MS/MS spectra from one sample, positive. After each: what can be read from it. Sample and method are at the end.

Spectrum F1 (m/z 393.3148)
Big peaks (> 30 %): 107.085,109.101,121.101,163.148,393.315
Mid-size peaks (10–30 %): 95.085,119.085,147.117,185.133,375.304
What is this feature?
Composition C28H41O+; not identified further. RT 365 s.
Assigned peaks: 95.085 C7H11+ | 107.085 C8H11+ | 109.101 C8H13+ | 119.085 C9H11+ | 121.101 C9H13+ | 147.117 C11H15+ | 163.148 C12H19+ | 185.133 C14H17+ | 375.304 C28H39+ (H2O lost) | 393.315 C28H41O+ precursor

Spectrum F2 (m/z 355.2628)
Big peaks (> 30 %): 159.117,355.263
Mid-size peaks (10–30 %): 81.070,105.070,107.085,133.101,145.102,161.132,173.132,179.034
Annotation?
Composition C24H35O2+; not identified further. Likely class: Steroids and steroid derivatives. RT 365 s.
Assigned peaks: 81.070 C6H9+ | 105.070 C8H9+ | 107.085 C8H11+ | 133.101 C10H13+ | 145.102 C11H13+ | 159.117 C12H15+ | 161.132 C12H17+ | 173.132 C13H17+ | 355.263 C24H35O2+ precursor

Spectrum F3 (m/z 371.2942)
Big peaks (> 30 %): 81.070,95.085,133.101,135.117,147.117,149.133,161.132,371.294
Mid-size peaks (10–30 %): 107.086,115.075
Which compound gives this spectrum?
Composition C25H39O2+; not identified further. Likely class: Steroids and steroid derivatives. RT 364 s.
Assigned peaks: 81.070 C6H9+ | 95.085 C7H11+ | 107.086 C8H11+ | 115.075 C6H11O2+ | 133.101 C10H13+ | 135.117 C10H15+ | 147.117 C11H15+ | 149.133 C11H17+ | 161.132 C12H17+ | 371.294 C25H39O2+ precursor

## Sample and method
Organism: Rattus norvegicus
Acquired on: Q Exactive
Run details: extract: 50% MeOH; setting: site MI; material: cecum; method: C18 reverse phase, positive mode, Q Exactive
Study: CMI - SEED - Cecum Metabolomics
